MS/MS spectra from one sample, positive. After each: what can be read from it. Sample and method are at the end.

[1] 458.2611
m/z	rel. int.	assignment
70.0655	361	C4H8N+
72.0810	149	C4H10N+
74.0603	112	C3H8NO+
84.0442	38
84.0809	83	C5H10N+
86.0965	175	C5H12N+
87.0443	39
89.0597	156	C4H9O2+
101.0709	124	C4H9N2O+
115.0865	45	C5H11N2O+
116.0706	924	C5H10NO2+
126.0911	38
129.1021	45	C6H13N2O+
133.0859	97
138.0553	31
143.0815	30
144.0812	36
173.1285	999	C8H17N2O2+
185.1277	26
187.1078	285	C8H15N2O3+
201.1233	723	C9H17N2O3+
215.1389	45	C10H19N2O3+
225.1605	105	C12H21N2O2+
231.0967	76	C9H15N2O5+
254.1532	37
258.1438	42	C11H20N3O4+
272.1600	598	C12H22N3O4+
343.1986	158
-> Likely formula C20H35N5O7 ([M+H]+, ion C20H36N5O7+). Likely class: Polypeptides. Confidence 0.98. Retention 80 s.

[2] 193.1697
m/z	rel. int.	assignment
56.9653	168
58.0656	52	C3H8N+
69.0702	42	C5H9+
70.0655	90	C4H8N+
71.0858	117	C5H11+
72.0809	57	C4H10N+
84.0809	69	C5H10N+
84.9597	109
86.0965	175	C5H12N+
91.0542	51	C7H7+
97.9913	34
98.0600	150
105.0701	33	C8H9+ loss of C4H12N2
113.0359	39
116.0703	40
123.0916	576	C7H11N2+ loss of C5H10
128.9857	47
134.0966	38	C9H12N+ loss of C3H9N
135.0439	167
137.1076	38	C8H13N2+ loss of C4H8
146.9964	120
148.1116	40	C10H14N+ loss of C2H7N
152.0708	89
165.0072	89
175.1188	47
183.0183	31
189.0433	100
193.1699	999	C12H21N2+ precursor
-> Composition C12H21N2+; not identified further. Confidence 0.98. Retention 92 s.

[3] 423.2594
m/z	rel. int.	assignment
70.0654	999	C4H8N+
71.0689	26
72.0809	55	C4H10N+
85.0284	28
86.0966	267	C5H12N+
98.0601	100	C5H8NO+
116.0707	151	C5H10NO2+
120.0811	29
126.0550	149	C6H8NO2+
129.1020	26
136.0756	47	C8H10NO+
142.1226	55	C8H16NO+
144.0810	143	C10H10N+
150.0913	30
183.1492	412	C10H19N2O+
195.1126	62	C10H15N2O2+
211.1443	353	C11H19N2O2+
213.1235	680	C10H17N2O3+
214.1248	23
224.0793	26
228.2040	23
253.1184	23
286.2016	26
291.0074	22
301.0841	22
310.1756	332	C15H24N3O4+
405.0742	56
423.2603	83	C21H35N4O5+ precursor
-> Likely formula C21H34N4O5 ([M+H]+, ion C21H35N4O5+). Likely class: Polypeptides. Confidence 0.98. Retention 97 s.
Chance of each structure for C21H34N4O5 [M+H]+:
  12% CC(C)CC(N)C(=O)N1CCCC1C(=O)N1CCCC1C(=O)N1CCCC1C(=O)O (in silico)
  9% CCC(C)C(N)C(=O)N1CCCC1C(=O)N1CCCC1C(=O)N1CCCC1C(=O)O (in silico)
  79% not listed

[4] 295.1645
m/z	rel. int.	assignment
56.9653	21
70.0654	57	C4H8N+
72.0810	38
84.0809	171	C5H10N+
86.0965	148	C5H12N+
91.0542	36
100.0757	29
119.0491	64	C8H7O+
120.0808	71	C8H10N+
121.0650	22
129.1022	48	C6H13N2O+
130.0861	29
132.1018	30
136.0757	999	C8H10NO+
137.0798	36
144.0807	48	C10H10N+
150.0775	120
207.0544	20
249.1598	36
254.9108	33
277.1554	22
295.1639	140	C15H23N2O4+ precursor
-> [M+H]+ of C15H22N2O4: H-Tyr-Ile-OH, CCC(C)C(NC(=O)C(N)Cc1ccc(O)cc1)C(=O)O, or an isomer much like it. Likely class: Carboxylic acids and derivatives. Confidence 0.91. Retention 100 s.
Chance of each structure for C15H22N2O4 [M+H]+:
  16% H-Tyr-Ile-OH, CCC(C)C(NC(=O)C(N)Cc1ccc(O)cc1)C(=O)O
  9% H-Tyr-Leu-OH, CC(C)CC(NC(=O)C(N)Cc1ccc(O)cc1)C(=O)O
  75% not listed

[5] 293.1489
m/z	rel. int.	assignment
60.0448	68	C2H6NO+
70.0654	235	C4H8N+
72.0811	196	C4H10N+
82.0654	41	C5H8N+
84.0446	57	C4H6NO+
84.0809	188	C5H10N+
84.9597	61
86.0965	190	C5H12N+
100.0757	999	C5H10NO+
110.0714	50
116.0706	39
120.0808	213	C8H10N+
129.1022	101	C6H13N2O+
130.0654	49	C9H8N+
132.0808	47	C9H10N+
144.0806	37
146.0602	77	C9H8NO+
166.0864	218	C9H12NO2+
188.0705	256	C11H10NO2+
189.0739	49
201.0068	41
205.0974	72	C11H13N2O2+ loss of C4H8O2
232.9279	45
275.1413	34
276.9531	34
293.1497	157	C15H21N2O4+ precursor
-> Likely formula C15H20N2O4 ([M+H]+, ion C15H21N2O4+). Likely class: Carboxylic acids and derivatives. Confidence 0.95. Retention 107 s.

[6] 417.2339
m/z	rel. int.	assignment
60.0448	66	C2H6NO+
70.0654	448	C4H8N+
72.0810	187	C4H10N+
73.0285	73	C3H5O2+
74.0603	282	C3H8NO+
84.0444	68	C4H6NO+
84.0808	117	C5H10N+
86.0965	951	C5H12N+
89.0597	362	C4H9O2+
109.0050	70
116.0705	999	C5H10NO2+
129.1020	100	C6H13N2O+
133.0858	207
171.0763	80	C7H11N2O3+
173.1284	839	C8H17N2O2+
183.1125	68	C9H15N2O2+
199.1079	212	C9H15N2O3+
201.1232	522	C9H17N2O3+
215.1389	68	C10H19N2O3+
217.1193	369
229.1542	78	C11H21N2O3+
261.1307	120
284.1591	107	C13H22N3O4+
302.1702	264	C13H24N3O5+
347.8565	127
349.1835	87
375.8526	130
399.2232	141	C18H31N4O6+ loss of H2O
-> Likely formula C18H32N4O7 ([M+H]+, ion C18H33N4O7+). Confidence 1.00. Retention 119 s.

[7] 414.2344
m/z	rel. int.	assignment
70.0654	923	C4H8N+
72.0810	180	C4H10N+
75.0555	99	C2H7N2O+
84.0446	120	C4H6NO+
84.0808	121	C5H10N+
86.0965	601	C5H12N+
87.0441	97	C4H7O2+
88.0757	383	C4H10NO+
88.1121	594	C5H14N+
89.0597	927	C4H9O2+
110.0712	100	C5H8N3+
116.0706	999	C5H10NO2+
129.1022	130	C6H13N2O+
133.0858	593
143.1179	723	C7H15N2O+
169.1335	216	C9H17N2O+
171.1130	486	C8H15N2O2+
177.1121	116	C8H17O4+
186.0878	107	C7H12N3O3+
197.1283	198	C10H17N2O2+
228.1342	774	C10H18N3O3+
229.1548	287	C11H21N2O3+
254.1498	117	C12H20N3O3+
271.1770	357	C12H23N4O3+
299.1707	323	C13H23N4O4+
327.2011	129	C15H27N4O4+ loss of C3H5NO2
368.8806	131
378.8713	238
-> Likely formula C18H31N5O6 ([M+H]+, ion C18H32N5O6+). Confidence 0.98. Retention 121 s.

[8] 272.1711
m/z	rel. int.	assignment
60.0561	114
70.0654	918	C4H8N+
72.0810	247	C4H10N+
84.0444	151	C4H6NO+
84.0808	351	C5H10N+
84.9597	462
86.0965	435	C5H12N+
110.0708	100	C5H8N3+
112.0869	122	C5H10N3+
115.0865	87	C5H11N2O+
116.0705	270	C5H10NO2+
120.0807	138	C8H10N+
129.1020	188	C6H13N2O+
130.0860	155	C6H12NO2+
140.0817	111	C6H10N3O+
144.0807	285
158.0925	90	C6H12N3O2+
163.0276	80
174.8999	232
175.1188	851	C6H15N4O2+ loss of C5H7NO
192.9105	530
210.9213	276
220.9055	243
238.9166	155
248.9003	345
255.1442	102	C11H19N4O3+ loss of NH3
266.9105	194
272.1709	999	C11H22N5O3+ precursor
-> Likely formula C11H21N5O3 ([M+H]+, ion C11H22N5O3+). Likely class: Carboxylic acids and derivatives. Confidence 0.96. Retention 126 s.

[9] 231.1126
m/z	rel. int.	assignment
56.9651	12
70.0654	33	C4H8N+
72.0810	41	C4H10N+
75.0442	13	C3H7O2+
84.0808	58	C5H10N+
84.9598	16
86.0965	107
87.0441	94	C4H7O2+
114.0548	12	C5H8NO2+
118.0650	62	C8H8N+
129.1021	39
130.0652	42	C9H8N+
130.0860	11
144.0443	221	C9H6NO+ loss of C4H9NO
144.0807	25	C10H10N+ loss of C3H5NO2
145.0759	165	C9H9N2+ loss of C4H6O2
146.0601	22	C9H8NO+ loss of C4H7NO
154.0648	13	C11H8N+ loss of C2H7NO2
158.0965	153	C11H12N+ loss of C2H3NO2
168.0807	35	C12H10N+ loss of CH5NO2
170.0964	60	C12H12N+ loss of CH3NO2
177.0220	14
188.0706	42	C11H10NO2+ loss of C2H5N
203.0224	18
208.9550	23
213.1021	135	C13H13N2O+ loss of H2O
214.0866	42	C13H12NO2+ loss of NH3
231.1128	999	C13H15N2O2+ precursor
-> Likely formula C13H14N2O2 ([M+H]+, ion C13H15N2O2+). Likely class: Indoles and derivatives. Confidence 0.74. Retention 134 s.

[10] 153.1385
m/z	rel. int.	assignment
70.0654	44	C4H8N+ loss of C5H9N
72.0810	999	C4H10N+ loss of C5H7N
73.0843	28
82.0652	175	C5H8N+ loss of C4H9N
84.0808	75	C5H10N+ loss of C4H7N
94.0651	36
108.0807	26
136.1120	352	C9H14N+ loss of NH3
137.1154	25
153.1385	73	C9H17N2+ precursor
-> Composition C9H17N2+; not identified further. Confidence 1.00. Retention 136 s.

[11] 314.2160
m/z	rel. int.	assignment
59.0496	737	C3H7O+
70.0654	228
72.0810	120
84.0445	58
84.0808	103
86.0965	165
87.0440	67	C4H7O2+
89.0597	763	C4H9O2+
100.0756	145
103.0753	999	C5H11O2+
108.0806	74
116.0704	65
127.0866	38
129.1019	45
130.0865	42
133.0859	423
147.1016	284	C7H15O3+
150.1274	48	C10H16N+
152.1070	199	C9H14NO+
153.1109	40
166.1226	162	C10H16NO+
177.1124	101
178.0856	44
194.1178	85
240.1230	187
241.1269	57
255.1130	90
297.1901	334	C13H29O7+ loss of NH3
-> Composition C13H32NO7+; not identified further. Likely class: Organooxygen compounds. Confidence 1.00. Retention 141 s.

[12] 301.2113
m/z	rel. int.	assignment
69.0702	40	C5H9+
70.0654	101	C4H8N+
72.0810	37
74.0602	139	C3H8NO+
84.0808	54	C5H10N+
86.0965	72	C5H12N+
89.0597	68
105.0698	49	C8H9+
116.0706	40	C5H10NO2+
120.0809	23
124.1121	24
129.1021	28
133.0858	30
142.1227	999	C8H16NO+
143.1266	41
206.0699	29
260.0802	26
278.0908	35
301.2148	59	C15H29N2O4+ precursor
-> Likely formula C15H28N2O4 ([M+H]+, ion C15H29N2O4+). Likely class: Carboxylic acids and derivatives. Confidence 0.96. Retention 148 s.

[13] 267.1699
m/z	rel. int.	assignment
70.0654	120	C4H8N+
72.0810	55	C4H10N+
84.0808	111	C5H10N+
86.0964	121	C5H12N+
87.0441	310	C4H7O2+
89.0597	45
94.0652	61	C6H8N+
98.0963	32
120.0806	64	C8H10N+
129.1024	43	C6H13N2O+
136.1120	999	C9H14N+
137.1153	39
140.1069	142	C8H14NO+
142.1226	920	C8H16NO+
143.1259	35
163.0279	60
181.1334	313	C10H17N2O+ loss of C4H6O2
189.0433	32
207.0543	53
222.0500	39
223.1805	551	C13H23N2O+ loss of CO2
224.1841	38
233.0694	75
244.9356	93
246.0769	95
249.1597	30
251.0797	29
267.1700	788	C14H23N2O3+ precursor
-> Best ion formula, uncertain: C14H23N2O3+. Confidence 0.89. Retention 162 s.

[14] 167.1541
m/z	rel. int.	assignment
69.0701	46	C5H9+ loss of C5H10N2
82.0652	113	C5H8N+ loss of C5H11N
84.0808	95	C5H10N+ loss of C5H9N
84.9597	148
86.0964	802	C5H12N+ loss of C5H7N
87.0997	25
94.0651	231	C6H8N+ loss of C4H11N
98.0964	25
150.1277	999	C10H16N+ loss of NH3
151.1311	65
167.1542	266	C10H19N2+ precursor
-> Composition C10H19N2+; not identified further. Confidence 1.00. Retention 165 s.

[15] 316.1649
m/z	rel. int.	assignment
86.0964	116	C5H12N+
99.0916	26
127.0865	100	C6H11N2O+
144.0807	999	C10H10N+
145.0842	54
154.0649	25
156.0807	117	C11H10N+
156.1383	99	C9H18NO+
157.1328	82	C8H17N2O+
170.0600	82	C11H8NO+
171.0916	162	C11H11N2+
173.0919	23
173.1072	48	C11H13N2+
182.0599	98	C12H8NO+
185.1284	30
299.1382	85	C17H19N2O3+ loss of NH3
316.1651	30	C17H22N3O3+ precursor
-> Likely formula C17H21N3O3 ([M+H]+, ion C17H22N3O3+). Likely class: Carboxylic acids and derivatives. Confidence 0.97. Retention 166 s.
Chance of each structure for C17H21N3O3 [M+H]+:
  20% CC(C)C(NC(=O)C1Cc2c([nH]c3ccccc23)CN1)C(=O)O (in silico)
  4% CC(C)C(NC(=O)N1CCc2c([nH]c3ccccc23)C1)C(=O)O
  76% not listed

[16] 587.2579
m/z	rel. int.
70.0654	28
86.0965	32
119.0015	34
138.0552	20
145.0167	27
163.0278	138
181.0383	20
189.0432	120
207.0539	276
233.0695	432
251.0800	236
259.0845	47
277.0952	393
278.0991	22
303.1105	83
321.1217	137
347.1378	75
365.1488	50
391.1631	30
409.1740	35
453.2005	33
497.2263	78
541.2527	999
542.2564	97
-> No annotation. Retention 171 s.

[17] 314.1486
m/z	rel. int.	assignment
70.0654	60	C4H8N+
72.0810	21
86.0965	35
114.0549	53	C5H8NO2+
116.0706	46	C5H10NO2+
125.0709	144	C6H9N2O+
144.0808	999	C10H10N+
145.0845	49
154.0650	23
156.0807	38
156.1383	137
170.0600	72	C11H8NO+
171.0764	205	C7H11N2O3+
171.0917	311	C11H11N2+
182.0600	94	C12H8NO+
199.0866	32
285.1226	24
297.1227	95	C17H17N2O3+ loss of NH3
314.1487	36	C17H20N3O3+ precursor
-> Likely formula C17H19N3O3 ([M+H]+, ion C17H20N3O3+). Likely class: Carboxylic acids and derivatives. Confidence 0.94. Retention 172 s.
Chance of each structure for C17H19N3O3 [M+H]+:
  19% O=C(O)C1CCCN1C(=O)C1Cc2c([nH]c3ccccc23)CN1 (in silico)
  81% not listed

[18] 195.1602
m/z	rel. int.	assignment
70.0654	118	C4H8N+
72.0810	241	C4H10N+
82.0653	94	C5H8N+
84.0809	128	C5H10N+
86.0965	164	C5H12N+
89.0597	393
94.0651	78	C6H8N+
97.0761	54	C5H9N2+ loss of C5H10N2
98.0600	73
108.0808	49	C7H10N+ loss of C3H9N3
113.9635	74
114.1025	354	C5H12N3+ loss of C5H7N
119.0603	109
133.0859	93
135.0440	54
136.0758	80
136.1121	639	C9H14N+ loss of CH5N3
138.0549	93
150.0913	89
150.1278	49
152.1070	136
153.1386	72	C9H17N2+ loss of CH2N2
161.1073	289
168.1018	103
177.1013	67
178.0864	96
178.1340	397	C10H16N3+ loss of NH3
195.1607	999	C10H19N4+ precursor
-> Likely formula C10H18N4 ([M+H]+, ion C10H19N4+). Confidence 0.93. Retention 173 s.

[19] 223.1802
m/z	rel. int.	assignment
69.0701	28
70.0654	44	C4H8N+
82.0652	40
84.0808	58	C5H10N+
86.0965	44	C5H12N+
94.0651	200	C6H8N+
98.0963	67	C6H12N+
129.1021	24
140.1069	224	C8H14NO+ loss of C5H9N
142.1226	489	C8H16NO+ loss of C5H7N
143.1264	23
144.0807	32
150.1277	999	C10H16N+ loss of C3H7NO
151.1313	59
155.9748	21
176.9806	135
194.9915	22
199.9965	127
223.1805	451	C13H23N2O+ precursor
-> Likely formula C13H22N2O ([M+H]+, ion C13H23N2O+). Confidence 0.92. Retention 176 s.

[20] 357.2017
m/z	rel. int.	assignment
70.0654	97	C4H8N+
84.0808	87	C5H10N+
86.0964	110	C5H12N+
89.0597	191	C4H9O2+
94.0651	156	C6H8N+
95.0491	165	C6H7O+
98.0965	69	C6H12N+
111.0439	60	C6H7O2+
133.0859	98
148.1120	546	C10H14N+
149.1159	48
150.1277	866	C10H16N+
151.1312	70
167.1542	122	C10H19N2+
178.1226	230	C11H16NO+
196.1327	64	C11H18NO2+
203.1542	53	C13H19N2+
214.1434	54	C11H20NO3+
242.1538	74	C16H20NO+
259.1801	999	C16H23N2O+ loss of CH6O5
260.1841	78
277.1905	839	C16H25N2O2+ loss of CH4O4
278.1937	77
295.2009	676	C16H27N2O3+ loss of CH2O3
296.2037	59
313.2113	232	C16H29N2O4+ loss of CO2
339.1918	54	C17H27N2O5+ loss of H2O
357.2002	68	C17H29N2O6+ precursor
-> Best ion formula, uncertain: C17H29N2O6+. Confidence 0.59. Retention 178 s.

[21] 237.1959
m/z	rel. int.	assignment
70.0654	84	C4H8N+
72.0810	29
82.0652	22
84.0808	74	C5H10N+
86.0965	49	C5H12N+
94.0651	186	C6H8N+
98.0964	83	C6H12N+
120.0807	20
138.1275	23
144.0807	67
148.1120	61	C10H14N+ loss of C4H11NO
150.1277	999	C10H16N+ loss of C4H9NO
151.1312	51
154.1226	164	C9H16NO+ loss of C5H9N
156.1383	193	C9H18NO+ loss of C5H7N
175.1188	21
195.1492	22
213.9226	35
237.1960	605	C14H25N2O+ precursor
-> Best ion formula, uncertain: C14H25N2O+. Confidence 0.83. Retention 184 s.

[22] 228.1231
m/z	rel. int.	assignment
69.0702	33
70.0654	34
84.0445	25
84.0808	34
86.0964	49	C5H12N+
114.0549	144	C5H8NO2+
126.0549	199	C6H8NO2+
140.0705	49	C7H10NO2+ loss of C4H8O2
182.1175	999	C10H16NO2+ loss of CH2O2
183.1213	44
209.1075	26
210.1122	38
228.1229	35	C11H18NO4+ precursor
-> Likely formula C11H17NO4 ([M+H]+, ion C11H18NO4+). Likely class: Carboxylic acids and derivatives. Confidence 0.97. Retention 188 s.
Chance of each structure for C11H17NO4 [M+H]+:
  14% 2-(2,6-dioxopiperidin-1-yl)-4-methylpentanoic acid, CC(C)CC(C(=O)O)N1C(=O)CCCC1=O
  14% 2-(2,6-dioxopiperidin-1-yl)-3-methylpentanoic acid, CCC(C)C(C(=O)O)N1C(=O)CCCC1=O
  8% 2-(2,6-dioxopiperidin-1-yl)hexanoic acid, CCCCC(C(=O)O)N1C(=O)CCCC1=O
  64% not listed

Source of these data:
Organism or sample type: Homo sapiens
Acquired on: Q Exactive
Study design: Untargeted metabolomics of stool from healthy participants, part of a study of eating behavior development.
Sample: extract: ethanol-water (9:1); material: stool; method: C18 RP-UHPLC, Q Exactive, positive mode; clinical group: healthy
Dataset: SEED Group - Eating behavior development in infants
Keywords: Metabolomics
